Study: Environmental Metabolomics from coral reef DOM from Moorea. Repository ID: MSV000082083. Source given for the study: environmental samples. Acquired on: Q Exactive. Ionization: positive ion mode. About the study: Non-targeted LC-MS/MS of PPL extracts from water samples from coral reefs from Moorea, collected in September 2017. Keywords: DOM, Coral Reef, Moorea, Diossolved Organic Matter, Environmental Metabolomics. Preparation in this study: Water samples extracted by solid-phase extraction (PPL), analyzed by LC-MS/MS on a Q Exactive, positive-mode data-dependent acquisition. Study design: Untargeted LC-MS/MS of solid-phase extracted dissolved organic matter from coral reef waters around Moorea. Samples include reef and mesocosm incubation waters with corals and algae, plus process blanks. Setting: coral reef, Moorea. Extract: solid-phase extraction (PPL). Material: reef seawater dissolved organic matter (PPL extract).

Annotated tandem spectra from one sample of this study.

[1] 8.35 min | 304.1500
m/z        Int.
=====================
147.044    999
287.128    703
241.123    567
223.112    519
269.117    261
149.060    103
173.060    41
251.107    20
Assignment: No annotation.

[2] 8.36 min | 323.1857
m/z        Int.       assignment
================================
273.149    999        C17H21O3+
255.138    941        C17H19O2+
227.143    256        C16H19O+
213.091    255
209.133    249        C16H17+
305.175    246        C18H25O4+
291.159    218        C17H23O4+
105.070    202        C8H9+
245.154    189        C16H21O2+
169.101    124        C13H13+
Assignment: Likely formula C18H26O5 ([M+H]+, ion C18H27O5+). (p = 0.88)

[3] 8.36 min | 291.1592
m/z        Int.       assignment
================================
273.149    999        C17H21O3+
255.138    854        C17H19O2+
291.159    481        C17H23O4+ (precursor)
145.101    475
245.154    378        C16H21O2+
105.070    346        C8H9+
227.144    327        C16H19O+
199.149    325        C15H19+
157.102    312        C12H13+
213.091    311        C14H13O2+
Assignment: The ion is C17H23O4+. (p = 1.00)

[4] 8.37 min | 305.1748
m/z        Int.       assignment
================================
273.149    999        C17H21O3+
255.138    857        C17H19O2+
227.143    747        C16H19O+
305.176    488        C18H25O4+ (precursor)
209.133    408        C16H17+
245.154    324        C16H21O2+
242.126    280
288.131    265
105.070    258        C8H9+
147.044    249        C9H7O2+
Assignment: The ion is C18H25O4+. (p = 1.00)

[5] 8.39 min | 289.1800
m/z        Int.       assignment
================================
289.179    999        C18H25O3+ (precursor)
211.149    951        C16H19+
229.159    753        C16H21O+
197.133    683        C15H17+
257.154    553        C17H21O2+
93.070     506        C7H9+
169.101    491        C13H13+
271.169    437        C18H23O2+
239.144    418        C17H19O+
99.044     414        C5H7O2+
Assignment: The ion is C18H25O3+. (p = 1.00)

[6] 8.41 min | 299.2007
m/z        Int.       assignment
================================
299.200    999        C20H27O2+ (precursor)
281.190    574        C20H25O+
189.128    559        C13H17O+
161.096    507        C11H13O+
231.138    472        C15H19O2+
109.101    346        C8H13+
253.196    342        C19H25+
197.133    336        C15H17+
145.101    335
157.102    327        C12H13+
Assignment: The ion is C20H27O2+. (p = 1.00)

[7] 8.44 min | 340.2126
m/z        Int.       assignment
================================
273.149    999        C17H21O3+
255.138    390        C17H19O2+
305.175    350        C18H25O4+
227.144    312        C16H19O+
245.154    312        C16H21O2+
209.133    179        C16H17+
133.101    164        C10H13+
287.164    150        C18H23O3+
291.159    149        C17H23O4+
185.133    125        C14H17+
Assignment: The ion is C18H30NO5+. (p = 1.00)

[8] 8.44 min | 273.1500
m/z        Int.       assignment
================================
273.149    999        C17H21O3+ (precursor)
145.101    466
199.149    367        C15H19+
255.138    363        C17H19O2+
157.102    263        C12H13+
241.159    252
227.144    239        C16H19O+
131.086    206
143.086    189        C11H11+
213.128    177        C15H17O+
Assignment: The ion is C17H21O3+. (p = 0.99)

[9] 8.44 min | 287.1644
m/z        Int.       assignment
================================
287.165    999        C18H23O3+ (precursor)
255.138    649        C17H19O2+
213.128    614        C15H17O+
227.144    573        C16H19O+
147.044    519        C9H7O2+
209.133    481        C16H17+
195.117    403        C15H15+
223.113    329        C16H15O+
157.101    258        C12H13+
185.133    245        C14H17+
Assignment: The ion is C18H23O3+. (p = 1.00)

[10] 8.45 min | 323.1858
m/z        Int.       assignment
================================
273.149    999        C17H21O3+
255.138    519        C17H19O2+
245.154    439        C16H21O2+
227.143    324        C16H19O+
125.060    273        C7H9O2+
149.096    243        C10H13O+
97.065     241        C6H9O+
209.133    165        C16H17+
291.159    160        C17H23O4+
199.148    152        C15H19+
Assignment: Likely formula C18H26O5 ([M+H]+, ion C18H27O5+). (p = 0.87)

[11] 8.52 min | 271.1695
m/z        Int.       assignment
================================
197.133    999        C15H17+
271.171    400        C18H23O2+ (precursor)
211.149    327        C16H19+
239.145    208
169.102    205        C13H13+
195.117    199        C15H15+
157.102    150        C12H13+
207.102    129
179.107    120        C11H15O2+
161.097    115        C11H13O+
Assignment: The ion is C18H23O2+. (p = 1.00)

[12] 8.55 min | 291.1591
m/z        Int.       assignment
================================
291.160    999        C17H23O4+ (precursor)
273.150    464        C17H21O3+
145.101    422
213.128    400        C15H17O+
157.101    320        C12H13+
131.086    294
227.143    261        C16H19O+
185.133    261        C14H17+
119.086    242        C9H11+
143.086    239        C11H11+
Assignment: The ion is C17H23O4+. (p = 1.00)

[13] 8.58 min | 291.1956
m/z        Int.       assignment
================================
199.148    999        C15H19+
145.101    934
159.117    885        C12H15+
157.101    838        C12H13+
115.075    818        C6H11O2+
83.049     791        C5H7O+
241.159    742        C17H21O+
119.086    690        C9H11+
171.117    657        C13H15+
133.101    625        C10H13+
Assignment: The ion is C18H27O3+. (p = 0.99)

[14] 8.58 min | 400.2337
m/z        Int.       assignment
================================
273.149    999        C17H21O3+
255.138    549        C17H19O2+
305.175    491        C18H25O4+
229.159    470
227.143    419
245.154    264
323.185    217        C18H27O5+
199.148    167        C15H19+
287.164    152        C18H23O3+
209.133    130        C16H17+
Assignment: Likely formula C20H30O7 ([M+NH4]+, ion C20H34NO7+). (p = 1.00)

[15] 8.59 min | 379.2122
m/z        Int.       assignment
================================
301.180    999        C19H25O3+
283.169    992        C19H23O2+
265.159    759        C19H21O+
315.196    382        C20H27O3+
311.164    368        C20H23O3+
95.086     320        C7H11+
293.154    318        C20H21O2+
221.117    307        C13H17O3+
237.164    297        C18H21+
379.213    276        C21H31O6+ (precursor)
Assignment: Likely formula C21H30O6 ([M+H]+, ion C21H31O6+). (p = 0.87)

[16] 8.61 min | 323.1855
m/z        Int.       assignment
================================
273.149    999        C17H21O3+
255.138    500        C17H19O2+
245.154    483        C16H21O2+
227.143    429        C16H19O+
199.148    239        C15H19+
129.018    233        C5H5O4+
185.133    210        C14H17+
209.133    200        C16H17+
291.159    182        C17H23O4+
145.101    177
Assignment: The ion is C18H27O5+. (p = 1.00)

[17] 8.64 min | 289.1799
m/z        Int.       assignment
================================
289.180    999        C18H25O3+ (precursor)
197.133    825        C15H17+
257.154    733        C17H21O2+
211.149    532        C16H19+
161.096    433        C11H13O+
229.159    432        C16H21O+
239.144    380        C17H19O+
215.144    366        C15H19O+
271.169    363        C18H23O2+
169.101    283        C13H13+
Assignment: The ion is C18H25O3+. (p = 1.00)

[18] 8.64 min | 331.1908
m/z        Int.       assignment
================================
189.091    999        C12H13O2+
331.190    738        C20H27O4+ (precursor)
161.096    632        C11H13O+
313.180    509        C20H25O3+
285.185    500        C19H25O2+
145.101    455
95.086     388        C7H11+
109.101    354        C8H13+
101.060    324
105.070    300        C8H9+
Assignment: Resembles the [M+H-H2O]+ spectrum of 7-hydroxy-1,4a-dimethyl-9-oxo-7-propan-2-yl-2,3,4,4b,5,6,10,10a-octahydrophenanthrene-1-carboxylic acid (CC(C)C1(O)C=C2C(=O)CC3C(C)(C(=O)O)CCCC3(C)C2CC1, m/z 317.2111); the precursor differs by +O -H2. Ion formula C20H27O4+. The formula is firmer than the structure.

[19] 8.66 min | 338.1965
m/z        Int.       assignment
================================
225.128    999        C16H17O+
271.133    945        C17H19O3+
243.138    873        C16H19O2+
197.133    747        C15H17+
183.117    574        C14H15+
253.122    569        C17H17O2+
157.101    547        C12H13+
321.170    517        C18H25O5+
303.159    390        C18H23O4+
215.143    360        C15H19O+
Assignment: The ion is C18H28NO5+. (p = 1.00)

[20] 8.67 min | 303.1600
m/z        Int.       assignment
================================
225.128    999        C16H17O+
271.133    649        C17H19O3+
197.133    623        C15H17+
303.159    544        C18H23O4+ (precursor)
243.138    493        C16H19O2+
183.117    463        C14H15+
253.122    412        C17H17O2+
157.101    360        C12H13+
107.086    354        C8H11+
229.123    349        C15H17O2+
Assignment: The ion is C18H23O4+. (p = 0.97)

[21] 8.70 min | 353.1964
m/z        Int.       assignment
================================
271.133    999        C17H19O3+
121.065    972        C8H9O+
321.170    493        C18H25O5+
289.144    461        C17H21O4+
243.138    405        C16H19O2+
163.076    382        C10H11O2+
253.123    358        C17H17O2+
225.128    230        C16H17O+
135.081    180        C9H11O+
229.123    173
Assignment: Likely formula C19H28O6 ([M+H]+, ion C19H29O6+). (p = 0.95)

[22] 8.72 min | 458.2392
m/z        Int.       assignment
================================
391.175    999        C21H27O7+
295.133    712        C19H19O3+
373.165    640        C21H25O6+
133.101    565        C10H13+
267.138    560
345.170    549        C20H25O5+
313.143    493        C19H21O4+
323.128    376
327.159    309        C20H23O4+
285.148    309
Assignment: Likely formula C22H32O9 ([M+NH4]+, ion C22H36NO9+). (p = 0.99)

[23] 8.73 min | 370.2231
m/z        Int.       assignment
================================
271.133    999        C17H19O3+
289.144    817        C17H21O4+
121.065    717        C8H9O+
321.170    690        C18H25O5+
163.076    374        C10H11O2+
243.138    271        C16H19O2+
253.123    254        C17H17O2+
225.128    146        C16H17O+
135.081    128        C9H11O+
229.123    113
Assignment: Likely formula C19H28O6 ([M+NH4]+, ion C19H32NO6+). (p = 0.99)

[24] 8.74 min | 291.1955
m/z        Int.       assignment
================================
145.101    999
213.164    885        C16H21+
241.159    848        C17H21O+
157.101    659        C12H13+
259.169    642        C17H23O2+
199.148    631        C15H19+
273.185    625        C18H25O2+
115.075    569        C6H11O2+
231.174    537        C16H23O+
159.117    465        C12H15+
Assignment: The ion is C18H27O3+. (p = 1.00)

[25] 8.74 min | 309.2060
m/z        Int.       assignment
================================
263.201    999        C17H27O2+
213.164    803        C16H21+
231.175    717        C16H23O+
273.185    670        C18H25O2+
115.075    654        C6H11O2+
241.159    631        C17H21O+
199.148    496        C15H19+
291.195    413        C18H27O3+
93.070     384        C7H9+
259.169    375        C17H23O2+
Assignment: The ion is C18H29O4+. (p = 0.96)

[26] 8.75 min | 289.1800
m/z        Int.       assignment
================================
289.180    999        C18H25O3+ (precursor)
197.133    914        C15H17+
257.154    849        C17H21O2+
211.149    783        C16H19+
229.159    644        C16H21O+
271.169    482        C18H23O2+
215.144    422        C15H19O+
169.101    391        C13H13+
239.144    387        C17H19O+
133.101    326        C10H13+
Assignment: The ion is C18H25O3+. (p = 1.00)

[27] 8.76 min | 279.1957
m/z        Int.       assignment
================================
219.175    999        C15H23O+
247.170    969        C16H23O2+
151.112    514        C10H15O+
279.196    444        C17H27O3+ (precursor)
201.164    376        C15H21+
159.117    205        C12H15+
163.112    141        C11H15O+
145.101    100
81.070     100        C6H9+
173.133    68         C13H17+
Assignment: The ion is C17H27O3+. (p = 1.00)

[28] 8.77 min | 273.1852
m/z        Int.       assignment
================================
145.101    999
273.185    874        C18H25O2+ (precursor)
199.148    649        C15H19+
209.117    542
125.096    508        C8H13O+
181.122    471        C11H17O2+
157.101    441        C12H13+
241.161    422
159.117    258        C12H15+
171.117    254        C13H15+
Assignment: The ion is C18H25O2+. (p = 0.98)

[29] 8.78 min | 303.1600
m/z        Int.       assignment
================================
303.159    999        C18H23O4+ (precursor)
197.133    507        C15H17+
225.128    466        C16H17O+
271.133    447        C17H19O3+
243.138    422        C16H19O2+
253.123    411        C17H17O2+
183.117    368        C14H15+
215.144    356        C15H19O+
209.133    277        C16H17+
145.101    238
Assignment: The ion is C18H23O4+. (p = 0.97)

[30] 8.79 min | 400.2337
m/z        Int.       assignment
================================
273.149    999        C17H21O3+
305.175    576        C18H25O4+
255.139    429        C17H19O2+
227.144    337
229.159    284
245.154    260
323.185    259        C18H27O5+
291.159    184        C17H23O4+
199.148    163        C15H19+
365.196    151        C20H29O6+
Assignment: Likely formula C20H30O7 ([M+NH4]+, ion C20H34NO7+). (p = 0.97)
